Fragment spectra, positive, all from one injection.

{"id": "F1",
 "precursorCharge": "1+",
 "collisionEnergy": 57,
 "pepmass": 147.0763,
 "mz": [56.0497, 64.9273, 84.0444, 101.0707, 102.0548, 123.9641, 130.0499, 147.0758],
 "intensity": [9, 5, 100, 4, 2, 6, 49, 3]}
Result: Glutamine, C5H10N2O3, [M+H]+, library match (level 2). SMILES N=C(O)CCC(N)C(=O)O. Compound class: Carboxylic acids and derivatives. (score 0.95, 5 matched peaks). Retention time: 8.7 min.
Fragment ions: 147.0758: precursor | 130.0499: C5H8NO3+ (NH3 lost) | 102.0548: C4H8NO2+ (CH3NO lost) | 101.0707: C4H9N2O+ (CH2O2 lost) | 84.0444: C4H6NO+ (CH5NO2 lost) | 56.0497: C3H6N+ (C2H5NO3 lost)

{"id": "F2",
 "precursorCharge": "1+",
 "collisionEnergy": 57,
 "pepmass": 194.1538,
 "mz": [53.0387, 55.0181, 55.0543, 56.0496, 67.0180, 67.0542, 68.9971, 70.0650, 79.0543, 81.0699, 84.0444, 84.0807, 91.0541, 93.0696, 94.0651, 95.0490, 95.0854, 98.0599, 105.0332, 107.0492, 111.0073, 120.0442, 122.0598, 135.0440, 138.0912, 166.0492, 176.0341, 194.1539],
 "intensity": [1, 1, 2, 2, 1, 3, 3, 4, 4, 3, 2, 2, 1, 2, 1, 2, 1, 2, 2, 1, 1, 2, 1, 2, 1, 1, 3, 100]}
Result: The ion is C12H20NO+. Retention time: 8.7 min.
Fragment ions: 194.1539: precursor | 138.0912: C8H12NO+ (C4H8 lost) | 122.0598: C7H8NO+ (C5H12 lost) | 107.0492: C7H7O+ (C5H13N lost) | 105.0332: C7H5O+ (C5H15N lost) | 98.0599: C5H8NO+ (C7H12 lost) | 95.0854: C7H11+ (C5H9NO lost) | 95.0490: C6H7O+ (C6H13N lost) | 94.0651: C6H8N+ (C6H12O lost) | 93.0696: C7H9+ (C5H11NO lost) | 91.0541: C7H7+ (C5H13NO lost) | 84.0807: C5H10N+ (C7H10O lost) | 84.0444: C4H6NO+ (C8H14 lost) | 81.0699: C6H9+ (C6H11NO lost) | 79.0543: C6H7+ (C6H13NO lost) | 70.0650: C4H8N+ (C8H12O lost) | 67.0542: C5H7+ (C7H13NO lost) | 67.0180: C4H3O+ (C8H17N lost) | 56.0496: C3H6N+ (C9H14O lost) | 55.0543: C4H7+ (C8H13NO lost) | 55.0181: C3H3O+ (C9H17N lost) | 53.0387: C4H5+ (C8H15NO lost)

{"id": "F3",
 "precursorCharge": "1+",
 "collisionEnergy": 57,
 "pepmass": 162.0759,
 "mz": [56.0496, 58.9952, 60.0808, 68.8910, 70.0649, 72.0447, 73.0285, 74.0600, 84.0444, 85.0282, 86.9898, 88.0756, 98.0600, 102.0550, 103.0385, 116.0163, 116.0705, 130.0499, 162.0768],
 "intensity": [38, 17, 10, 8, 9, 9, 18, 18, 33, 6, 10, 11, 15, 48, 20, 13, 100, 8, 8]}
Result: C6H12NO4+; most likely C6H11NO4 as [M+H]+. No structure assigned. Likely class: Carboxylic acids and derivatives. Retention time: 8.7 min.
Fragment ions: 162.0768: precursor | 130.0499: C5H8NO3+ (CH4O lost) | 116.0705: C5H10NO2+ (CH2O2 lost) | 103.0385: C4H7O3+ (C2H5NO lost) | 102.0550: C4H8NO2+ (C2H4O2 lost) | 98.0600: C5H8NO+ (CH2O2 + H2O lost) | 88.0756: C4H10NO+ (C2H2O3 lost) | 85.0282: C4H5O2+ (C2H7NO2 lost) | 84.0444: C4H6NO+ (C2H6O3 lost) | 74.0600: C3H8NO+ (C3H4O3 lost) | 73.0285: C3H5O2+ (C3H7NO2 lost) | 72.0447: C3H6NO+ (C3H6O3 lost) | 70.0649: C4H8N+ (C2H4O4 lost) | 60.0808: C3H10N+ (C3H2O4 lost) | 56.0496: C3H6N+ (C3H6O4 lost)

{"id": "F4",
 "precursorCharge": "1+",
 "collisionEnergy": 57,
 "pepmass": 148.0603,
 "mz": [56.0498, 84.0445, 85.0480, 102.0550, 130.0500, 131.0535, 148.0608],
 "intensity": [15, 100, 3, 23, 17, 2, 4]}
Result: The ion is C5H10NO4+. Likely class: Carboxylic acids and derivatives. Retention time: 8.7 min.
Fragment ions: 148.0608: precursor | 130.0500: C5H8NO3+ (H2O lost) | 102.0550: C4H8NO2+ (CH2O2 lost) | 84.0445: C4H6NO+ (CH2O2 + H2O lost) | 56.0498: C3H6N+ (C2H4O4 lost)

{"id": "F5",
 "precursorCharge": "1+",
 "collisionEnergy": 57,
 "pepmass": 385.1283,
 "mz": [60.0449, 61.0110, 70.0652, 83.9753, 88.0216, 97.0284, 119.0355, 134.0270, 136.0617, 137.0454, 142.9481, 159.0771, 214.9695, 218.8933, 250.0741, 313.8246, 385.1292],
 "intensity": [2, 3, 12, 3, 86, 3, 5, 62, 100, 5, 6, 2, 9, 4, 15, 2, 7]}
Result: [M+H]+ of S-adenosylhomocysteine (C14H20N6O5S); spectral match. Nc1ncnc2c1ncn2C1OC(CSCCC(N)C(=O)O)C(O)C1O. (5-deoxyribonucleosides). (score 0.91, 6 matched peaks). Retention time: 8.7 min.
Fragment ions: 385.1292: precursor | 250.0741: C9H16NO5S+ (*C1OC(CSCCC(N)C(=O)O)C(O)C1O) | 136.0617: C5H6N5+ protonated adenine | 134.0270: C4H8NO2S+ (*SCCC(N)C(=O)O) | 119.0355: C5H3N4+ | 97.0284: C5H5O2+ | 88.0216: C3H6NS+ | 61.0110: C2H5S+

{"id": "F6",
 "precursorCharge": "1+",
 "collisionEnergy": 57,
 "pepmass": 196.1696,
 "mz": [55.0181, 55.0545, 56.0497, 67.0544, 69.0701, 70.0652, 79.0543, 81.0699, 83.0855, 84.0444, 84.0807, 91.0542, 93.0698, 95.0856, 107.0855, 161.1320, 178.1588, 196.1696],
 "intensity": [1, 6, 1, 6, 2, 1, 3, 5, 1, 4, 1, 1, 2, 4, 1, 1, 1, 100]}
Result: C12H22NO+; most likely C12H21NO as [M+H]+. No structure assigned. Retention time: 8.7 min.
Fragment ions: 196.1696: precursor | 178.1588: C12H20N+ (H2O lost) | 161.1320: C12H17+ (H2O + NH3 lost) | 107.0855: C8H11+ (C4H11NO lost) | 95.0856: C7H11+ (C5H11NO lost) | 93.0698: C7H9+ (C5H13NO lost) | 91.0542: C7H7+ (C5H15NO lost) | 84.0807: C5H10N+ (C7H12O lost) | 84.0444: C4H6NO+ (C8H16 lost) | 83.0855: C6H11+ (C6H11NO lost) | 81.0699: C6H9+ (C6H13NO lost) | 79.0543: C6H7+ (C6H15NO lost) | 70.0652: C4H8N+ (C8H14O lost) | 69.0701: C5H9+ (C7H13NO lost) | 67.0544: C5H7+ (C7H15NO lost) | 56.0497: C3H6N+ (C9H16O lost) | 55.0545: C4H7+ (C8H15NO lost) | 55.0181: C3H3O+ (C9H19N lost)
Possible structures for C12H21NO [M+H]+ (probability): 5-[(E)-oct-1-enyl]pyrrolidin-2-one, CCCCCCC=CC1CCC(=O)N1 17% | none of these 83%

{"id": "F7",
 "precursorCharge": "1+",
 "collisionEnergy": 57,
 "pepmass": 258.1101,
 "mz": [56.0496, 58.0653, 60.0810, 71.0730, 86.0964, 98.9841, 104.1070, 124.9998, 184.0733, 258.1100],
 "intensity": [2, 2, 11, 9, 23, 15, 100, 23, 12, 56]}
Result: Glycero-3-phosphocholine, C8H20NO6P, [M+H]+, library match (level 2). SMILES C(COP(=O)([O-])OCC(O)CO)[N+](C)(C)C. (Lipids and lipid-like molecules > Glycerophospholipids). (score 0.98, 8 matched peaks). Retention time: 8.8 min.
Fragment ions: 258.1100: precursor | 184.0733: C5H15NO4P+ (C3H6O2 lost) | 124.9998: C2H6O4P+ (C6H15NO2 lost) | 104.1070: C5H14NO+ (C3H7O5P lost) | 98.9841: H4O4P+ (C8H17NO2 lost) | 86.0964: C5H12N+ (C3H9O6P lost) | 60.0810: C3H10N+ (C5H11O6P lost) | 58.0653: C3H8N+ | 56.0496: C3H6N+

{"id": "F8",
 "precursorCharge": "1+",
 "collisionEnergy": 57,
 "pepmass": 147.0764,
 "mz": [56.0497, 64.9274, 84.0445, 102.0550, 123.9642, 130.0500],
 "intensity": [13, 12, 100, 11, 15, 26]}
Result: The ion is C5H11N2O3+. Likely class: Carboxylic acids and derivatives. Retention time: 8.8 min.
Fragment ions: 130.0500: C5H8NO3+ (NH3 lost) | 102.0550: C4H8NO2+ (CH3NO lost) | 84.0445: C4H6NO+ (CH5NO2 lost) | 56.0497: C3H6N+ (C2H5NO3 lost)

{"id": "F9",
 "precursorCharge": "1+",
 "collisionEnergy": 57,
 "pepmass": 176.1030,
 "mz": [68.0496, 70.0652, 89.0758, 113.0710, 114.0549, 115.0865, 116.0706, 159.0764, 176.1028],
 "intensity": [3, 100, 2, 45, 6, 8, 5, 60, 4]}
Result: Citrulline, C6H13N3O3, [M+H]+, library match (level 2). SMILES NC(=O)NCCCC(N)C(=O)O. (Organic acids and derivatives > Carboxylic acids and derivatives). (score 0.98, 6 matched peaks). Retention time: 8.8 min.
Fragment ions: 176.1028: precursor | 159.0764: C6H11N2O3+ (NH3 lost) | 116.0706: C5H10NO2+ (*CCCC(N)C(=O)O) | 115.0865: C5H11N2O+ (CH3NO2 lost) | 114.0549: C5H8NO2+ (CH6N2O lost) | 113.0710: C5H9N2O+ (CH5NO2 lost) | 70.0652: C4H8N+ (C2H6N2O3 lost)

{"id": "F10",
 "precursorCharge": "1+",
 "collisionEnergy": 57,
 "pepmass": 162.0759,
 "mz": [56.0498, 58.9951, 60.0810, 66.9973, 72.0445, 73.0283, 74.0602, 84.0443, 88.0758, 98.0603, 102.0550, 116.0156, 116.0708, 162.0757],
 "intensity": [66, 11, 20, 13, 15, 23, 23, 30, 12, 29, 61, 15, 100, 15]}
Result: C6H12NO4+; most likely C6H11NO4 as [M+H]+. No structure assigned. Likely class: Carboxylic acids and derivatives. Retention time: 8.8 min.
Fragment ions: 162.0757: precursor | 116.0708: C5H10NO2+ (CH2O2 lost) | 102.0550: C4H8NO2+ (C2H4O2 lost) | 98.0603: C5H8NO+ (CH2O2 + H2O lost) | 88.0758: C4H10NO+ (C2H2O3 lost) | 84.0443: C4H6NO+ (C2H6O3 lost) | 74.0602: C3H8NO+ (C3H4O3 lost) | 73.0283: C3H5O2+ (C3H7NO2 lost) | 72.0445: C3H6NO+ (C3H6O3 lost) | 60.0810: C3H10N+ (C3H2O4 lost) | 56.0498: C3H6N+ (C3H6O4 lost)

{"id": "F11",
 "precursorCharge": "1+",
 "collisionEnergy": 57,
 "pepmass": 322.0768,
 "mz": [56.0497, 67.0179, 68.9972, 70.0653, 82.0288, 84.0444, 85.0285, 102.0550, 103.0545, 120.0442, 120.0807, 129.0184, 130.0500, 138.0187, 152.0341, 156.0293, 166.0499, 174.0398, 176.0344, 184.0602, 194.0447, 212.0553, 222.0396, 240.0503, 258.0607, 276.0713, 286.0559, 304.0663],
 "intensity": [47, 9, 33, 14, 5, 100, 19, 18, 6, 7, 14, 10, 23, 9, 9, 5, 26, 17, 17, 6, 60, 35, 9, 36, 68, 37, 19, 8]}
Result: C11H16NO10+; most likely C11H15NO10 as [M+H]+. No structure assigned. Likely class: Carboxylic acids and derivatives. Retention time: 8.8 min.
Fragment ions: 304.0663: C11H14NO9+ (H2O lost) | 286.0559: C11H12NO8+ (2 H2O lost) | 276.0713: C10H14NO8+ (CH2O2 lost) | 258.0607: C10H12NO7+ (CH2O2 + H2O lost) | 240.0503: C10H10NO6+ (CH6O4 lost) | 222.0396: C10H8NO5+ (CH8O5 lost) | 212.0553: C9H10NO5+ (C2H6O5 lost) | 194.0447: C9H8NO4+ (C2H8O6 lost) | 184.0602: C8H10NO4+ (C3H6O6 lost) | 176.0344: C9H6NO3+ (C2H10O7 lost) | 174.0398: C6H8NO5+ (C5H8O5 lost) | 166.0499: C8H8NO3+ (C3H8O7 lost) | 156.0293: C6H6NO4+ (C5H10O6 lost) | 152.0341: C7H6NO3+ (C4H10O7 lost) | 138.0187: C6H4NO3+ (C5H12O7 lost) | 130.0500: C5H8NO3+ (C6H8O7 lost) | 129.0184: C5H5O4+ (C6H11NO6 lost) | 120.0807: C8H10N+ | 120.0442: C7H6NO+ | 103.0545: C8H7+ | 102.0550: C4H8NO2+ | 85.0285: C4H5O2+ | 84.0444: C4H6NO+ | 82.0288: C4H4NO+ | 70.0653: C4H8N+ | 68.9972: C3HO2+ | 67.0179: C4H3O+ | 56.0497: C3H6N+
Possible structures for C11H15NO10 [M+H]+ (probability): O=C(O)CCC(NC(=O)CC(O)(CC(=O)O)C(=O)O)C(=O)O 37% | O=C(O)CCC(NC(=O)C(O)(CC(=O)O)CC(=O)O)C(=O)O 11% | NC(CCC(=O)O)C(=O)OC(CC(=O)O)(CC(=O)O)C(=O)O 6% | none of these 46%

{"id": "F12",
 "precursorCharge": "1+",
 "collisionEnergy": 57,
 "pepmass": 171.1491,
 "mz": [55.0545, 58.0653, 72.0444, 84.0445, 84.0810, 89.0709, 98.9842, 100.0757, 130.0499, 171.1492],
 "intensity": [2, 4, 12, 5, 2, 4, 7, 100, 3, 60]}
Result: The ion is C9H19N2O+. Retention time: 8.8 min.
Fragment ions: 171.1492: precursor | 100.0757: C5H10NO+ (C4H9N lost) | 89.0709: C3H9N2O+ (C6H10 lost) | 84.0445: C4H6NO+ (C5H13N lost) | 72.0444: C3H6NO+ (C6H13N lost) | 58.0653: C3H8N+ (C6H11NO lost)

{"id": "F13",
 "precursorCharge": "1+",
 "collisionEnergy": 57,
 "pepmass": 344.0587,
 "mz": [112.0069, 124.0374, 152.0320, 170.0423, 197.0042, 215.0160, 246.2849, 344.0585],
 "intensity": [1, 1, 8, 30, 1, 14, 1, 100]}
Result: C11H15NNaO10+; most likely C11H15NO10 as [M+Na]+. No structure assigned. Likely class: Carboxylic acids and derivatives. Retention time: 8.8 min.
Fragment ions: 344.0585: precursor | 215.0160: C6H8NaO7+ (C5H7NO3 lost) | 170.0423: C5H9NNaO4+ (C6H6O6 lost) | 152.0320: C5H7NNaO3+ (C6H8O7 lost) | 124.0374: C4H7NNaO2+
Possible structures for C11H15NO10 [M+Na]+ (probability): O=C(O)CCC(NC(=O)CC(O)(CC(=O)O)C(=O)O)C(=O)O 16% | O=C(O)CCC(NC(=O)C(O)(CC(=O)O)CC(=O)O)C(=O)O 5% | NC(CCC(=O)OC(CC(=O)O)(CC(=O)O)C(=O)O)C(=O)O 5% | NC(CCC(=O)O)C(=O)OC(CC(=O)O)(CC(=O)O)C(=O)O 4% | none of these 70%

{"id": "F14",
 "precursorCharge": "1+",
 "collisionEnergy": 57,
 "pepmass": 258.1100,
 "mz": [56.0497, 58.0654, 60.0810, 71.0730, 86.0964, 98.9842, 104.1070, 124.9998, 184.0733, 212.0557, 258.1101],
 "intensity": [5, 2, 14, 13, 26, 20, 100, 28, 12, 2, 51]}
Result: C8H20NO6P, seen as [M+H]+. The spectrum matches Glycero-3-phosphocholine, C[N+](C)(C)CCOP(=O)([O-])OCC(O)CO (MSI level 2). Belongs to Lipids and lipid-like molecules / Glycerophospholipids. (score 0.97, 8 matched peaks). Retention time: 8.8 min.
Fragment ions: 258.1101: precursor | 184.0733: C5H15NO4P+ (C3H6O2 lost) | 124.9998: C2H6O4P+ (C6H15NO2 lost) | 104.1070: C5H14NO+ (C3H7O5P lost) | 98.9842: H4O4P+ (C8H17NO2 lost) | 86.0964: C5H12N+ (C3H9O6P lost) | 60.0810: C3H10N+ (C5H11O6P lost) | 58.0654: C3H8N+ | 56.0497: C3H6N+

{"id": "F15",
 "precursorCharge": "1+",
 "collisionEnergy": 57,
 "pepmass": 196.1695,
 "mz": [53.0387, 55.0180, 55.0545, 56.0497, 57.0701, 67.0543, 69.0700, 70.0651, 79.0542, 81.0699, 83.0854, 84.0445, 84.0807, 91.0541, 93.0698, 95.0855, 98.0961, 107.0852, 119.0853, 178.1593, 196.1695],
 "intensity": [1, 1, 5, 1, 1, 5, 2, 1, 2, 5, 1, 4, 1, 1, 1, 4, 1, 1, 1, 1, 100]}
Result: C12H22NO+; most likely C12H21NO as [M+H]+. No structure assigned. Retention time: 8.8 min.
Fragment ions: 196.1695: precursor | 178.1593: C12H20N+ (H2O lost) | 119.0853: C9H11+ (C3H11NO lost) | 107.0852: C8H11+ (C4H11NO lost) | 98.0961: C6H12N+ (C6H10O lost) | 95.0855: C7H11+ (C5H11NO lost) | 93.0698: C7H9+ (C5H13NO lost) | 91.0541: C7H7+ (C5H15NO lost) | 84.0807: C5H10N+ (C7H12O lost) | 84.0445: C4H6NO+ (C8H16 lost) | 83.0854: C6H11+ (C6H11NO lost) | 81.0699: C6H9+ (C6H13NO lost) | 79.0542: C6H7+ (C6H15NO lost) | 70.0651: C4H8N+ (C8H14O lost) | 69.0700: C5H9+ (C7H13NO lost) | 67.0543: C5H7+ (C7H15NO lost) | 57.0701: C4H9+ (C8H13NO lost) | 56.0497: C3H6N+ (C9H16O lost) | 55.0545: C4H7+ (C8H15NO lost) | 55.0180: C3H3O+ (C9H19N lost) | 53.0387: C4H5+ (C8H17NO lost)
Possible structures for C12H21NO [M+H]+ (probability): 5-[(E)-oct-1-enyl]pyrrolidin-2-one, CCCCCCC=CC1CCC(=O)N1 17% | none of these 83%

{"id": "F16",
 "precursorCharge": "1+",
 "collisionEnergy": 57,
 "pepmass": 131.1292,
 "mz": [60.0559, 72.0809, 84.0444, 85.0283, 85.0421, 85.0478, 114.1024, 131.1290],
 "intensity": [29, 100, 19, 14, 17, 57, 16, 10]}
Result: Best structure, with high confidence: Agmatine, N=C(N)NCCCCN (C5H14N4, [M+H]+). Likely class: Organonitrogen compounds. Retention time: 8.9 min.
Fragment ions: 131.1290: precursor | 114.1024: C5H12N3+ (NH3 lost) | 72.0809: C4H10N+ (*CCCCN)
Possible structures for C5H14N4 [M+H]+ (probability): Agmatine, N=C(N)NCCCCN 90% | none of these 10%

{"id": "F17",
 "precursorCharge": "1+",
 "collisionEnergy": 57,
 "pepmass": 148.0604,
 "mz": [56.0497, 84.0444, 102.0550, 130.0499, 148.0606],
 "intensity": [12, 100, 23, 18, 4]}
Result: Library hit: glutamic acid; C5H9NO4; [M+H]+; NC(CCC(=O)O)C(=O)O. Class: Organic acids and derivatives > Carboxylic acids and derivatives. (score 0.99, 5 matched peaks). Retention time: 8.9 min.
Fragment ions: 148.0606: precursor | 130.0499: C5H8NO3+ (H2O lost) | 102.0550: C4H8NO2+ (CH2O2 lost) | 84.0444: C4H6NO+ (CH2O2 + H2O lost) | 56.0497: C3H6N+ (C2H4O4 lost)

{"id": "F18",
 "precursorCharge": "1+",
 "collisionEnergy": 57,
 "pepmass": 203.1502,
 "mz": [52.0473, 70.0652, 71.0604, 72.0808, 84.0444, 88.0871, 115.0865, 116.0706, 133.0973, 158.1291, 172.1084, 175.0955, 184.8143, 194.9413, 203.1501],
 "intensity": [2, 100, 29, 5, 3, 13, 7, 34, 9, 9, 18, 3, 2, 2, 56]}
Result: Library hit: Symmetric dimethylarginine; C8H18N4O2; [M+H]+; CN=C(NC)NCCCC(N)C(=O)O. Compound class: Organic acids and derivatives / Carboxylic acids and derivatives. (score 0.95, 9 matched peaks). Retention time: 8.9 min.
Fragment ions: 203.1501: precursor | 172.1084: C7H14N3O2+ (CH5N lost) | 158.1291: C7H16N3O+ (CH3NO lost) | 133.0973: C5H13N2O2+ (*NCCCC(N)C(=O)O) | 116.0706: C5H10NO2+ (*CCCC(N)C(=O)O) | 115.0865: C5H11N2O+ (C3H8N2O lost) | 88.0871: C3H10N3+ (C5H9NO2 lost) | 72.0808: C4H10N+ (C4H9N3O2 lost) | 71.0604: C3H7N2+ (C5H12N2O2 lost) | 70.0652: C4H8N+ (C4H11N3O2 lost)

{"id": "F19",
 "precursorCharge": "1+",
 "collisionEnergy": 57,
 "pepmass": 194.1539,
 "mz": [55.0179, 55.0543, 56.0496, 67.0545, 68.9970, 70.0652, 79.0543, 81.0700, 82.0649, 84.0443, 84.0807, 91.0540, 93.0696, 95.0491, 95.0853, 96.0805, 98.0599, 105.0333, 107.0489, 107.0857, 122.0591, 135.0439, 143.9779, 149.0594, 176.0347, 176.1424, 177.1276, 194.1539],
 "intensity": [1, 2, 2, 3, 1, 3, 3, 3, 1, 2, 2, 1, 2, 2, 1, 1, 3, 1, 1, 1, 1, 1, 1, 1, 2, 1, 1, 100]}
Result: C12H20NO+; most likely C12H19NO as [M+H]+. No structure assigned. Retention time: 8.9 min.
Fragment ions: 194.1539: precursor | 177.1276: C12H17O+ (NH3 lost) | 176.1424: C12H18N+ (H2O lost) | 122.0591: C7H8NO+ (C5H12 lost) | 107.0857: C8H11+ (C4H9NO lost) | 107.0489: C7H7O+ (C5H13N lost) | 105.0333: C7H5O+ (C5H15N lost) | 98.0599: C5H8NO+ (C7H12 lost) | 96.0805: C6H10N+ (C6H10O lost) | 95.0853: C7H11+ (C5H9NO lost) | 95.0491: C6H7O+ (C6H13N lost) | 93.0696: C7H9+ (C5H11NO lost) | 91.0540: C7H7+ (C5H13NO lost) | 84.0807: C5H10N+ (C7H10O lost) | 84.0443: C4H6NO+ (C8H14 lost) | 82.0649: C5H8N+ (C7H12O lost) | 81.0700: C6H9+ (C6H11NO lost) | 79.0543: C6H7+ (C6H13NO lost) | 70.0652: C4H8N+ (C8H12O lost) | 67.0545: C5H7+ (C7H13NO lost) | 56.0496: C3H6N+ (C9H14O lost) | 55.0543: C4H7+ (C8H13NO lost) | 55.0179: C3H3O+ (C9H17N lost)
Possible structures for C12H19NO [M+H]+ (probability): 1-azatricyclo[7.3.1.05,13]tridecan-2-one, O=C1CCC2CCCC3CCCN1C32 15% | 4-methyl-9-azatricyclo[7.3.0.03,5]dodecan-8-one, CC1C2CCC(=O)N3CCCC3CC12 6% | C=CCC1CCCC(=O)N2CCCC12 5% | none of these 74%

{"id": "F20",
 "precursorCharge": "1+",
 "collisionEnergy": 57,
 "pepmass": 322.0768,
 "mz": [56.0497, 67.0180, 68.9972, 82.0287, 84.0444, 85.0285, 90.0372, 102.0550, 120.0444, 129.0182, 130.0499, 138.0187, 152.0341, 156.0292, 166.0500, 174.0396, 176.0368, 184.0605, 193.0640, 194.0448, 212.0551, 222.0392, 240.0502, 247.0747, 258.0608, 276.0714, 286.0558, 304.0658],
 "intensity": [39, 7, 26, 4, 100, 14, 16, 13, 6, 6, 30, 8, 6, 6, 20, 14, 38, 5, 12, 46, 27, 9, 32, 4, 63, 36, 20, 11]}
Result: C11H16NO10+; most likely C11H15NO10 as [M+H]+. No structure assigned. Likely class: Carboxylic acids and derivatives. Retention time: 8.9 min.
Fragment ions: 304.0658: C11H14NO9+ (H2O lost) | 286.0558: C11H12NO8+ (2 H2O lost) | 276.0714: C10H14NO8+ (CH2O2 lost) | 258.0608: C10H12NO7+ (CH2O2 + H2O lost) | 240.0502: C10H10NO6+ (CH6O4 lost) | 222.0392: C10H8NO5+ (CH8O5 lost) | 212.0551: C9H10NO5+ (C2H6O5 lost) | 194.0448: C9H8NO4+ (C2H8O6 lost) | 184.0605: C8H10NO4+ (C3H6O6 lost) | 174.0396: C6H8NO5+ (C5H8O5 lost) | 166.0500: C8H8NO3+ (C3H8O7 lost) | 156.0292: C6H6NO4+ (C5H10O6 lost) | 152.0341: C7H6NO3+ (C4H10O7 lost) | 138.0187: C6H4NO3+ (C5H12O7 lost) | 130.0499: C5H8NO3+ (C6H8O7 lost) | 129.0182: C5H5O4+ (C6H11NO6 lost) | 120.0444: C7H6NO+ | 102.0550: C4H8NO2+ | 85.0285: C4H5O2+ | 84.0444: C4H6NO+ | 82.0287: C4H4NO+ | 68.9972: C3HO2+ | 67.0180: C4H3O+ | 56.0497: C3H6N+
Possible structures for C11H15NO10 [M+H]+ (probability): O=C(O)CCC(NC(=O)CC(O)(CC(=O)O)C(=O)O)C(=O)O 37% | O=C(O)CCC(NC(=O)C(O)(CC(=O)O)CC(=O)O)C(=O)O 11% | NC(CCC(=O)O)C(=O)OC(CC(=O)O)(CC(=O)O)C(=O)O 6% | none of these 46%

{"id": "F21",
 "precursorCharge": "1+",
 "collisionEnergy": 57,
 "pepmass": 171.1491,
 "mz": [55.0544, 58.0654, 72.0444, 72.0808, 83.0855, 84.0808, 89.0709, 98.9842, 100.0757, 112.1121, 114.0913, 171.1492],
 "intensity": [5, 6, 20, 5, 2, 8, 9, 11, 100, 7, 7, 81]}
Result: The ion is C9H19N2O+. Retention time: 8.9 min.
Fragment ions: 171.1492: precursor | 114.0913: C6H12NO+ (C3H7N lost) | 112.1121: C7H14N+ (C2H5NO lost) | 100.0757: C5H10NO+ (C4H9N lost) | 89.0709: C3H9N2O+ (C6H10 lost) | 84.0808: C5H10N+ (C4H9NO lost) | 72.0808: C4H10N+ (C5H9NO lost) | 72.0444: C3H6NO+ (C6H13N lost) | 58.0654: C3H8N+ (C6H11NO lost) | 55.0544: C4H7+ (C5H12N2O lost)

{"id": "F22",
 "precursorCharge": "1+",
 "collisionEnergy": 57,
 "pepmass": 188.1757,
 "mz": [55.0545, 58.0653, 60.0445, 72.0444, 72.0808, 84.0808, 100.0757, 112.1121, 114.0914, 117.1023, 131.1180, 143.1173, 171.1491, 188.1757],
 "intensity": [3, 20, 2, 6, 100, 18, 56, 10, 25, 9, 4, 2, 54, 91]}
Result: [M+H]+ of N1-Acetylspermidine (C9H21N3O); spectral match. C(N)CCCNCCCNC(C)=O. (Carboximidic acids and derivatives). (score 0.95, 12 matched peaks). Retention time: 8.9 min.
Fragment ions: 188.1757: precursor | 171.1491: C9H19N2O+ (NH3 lost) | 143.1173: C7H15N2O+ (C2H7N lost) | 131.1180: C6H15N2O+ (*CNCCCNC(C)=O) | 117.1023: C5H13N2O+ (*NCCCNC(C)=O) | 114.0914: C6H12NO+ (C3H10N2 lost) | 112.1121: C7H14N+ (C2H8N2O lost) | 100.0757: C5H10NO+ (*CCCNC(C)=O) | 84.0808: C5H10N+ (C4H12N2O lost) | 72.0808: C4H10N+ (*CCCCN) | 72.0444: C3H6NO+ (C6H16N2 lost) | 58.0653: C3H8N+ (C6H14N2O lost)

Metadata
Source: Homo sapiens
Acquired on: Thermo Q Exactive HF hybrid Orbitrap
Study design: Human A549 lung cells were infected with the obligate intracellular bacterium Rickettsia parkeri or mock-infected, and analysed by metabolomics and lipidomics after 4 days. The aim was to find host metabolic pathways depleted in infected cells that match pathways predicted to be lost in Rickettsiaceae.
Treatment: mock infection (DMEM only)
Strain: A549
Material: A549 cells
Time: 4 days
Sample: genotype: Human
Project: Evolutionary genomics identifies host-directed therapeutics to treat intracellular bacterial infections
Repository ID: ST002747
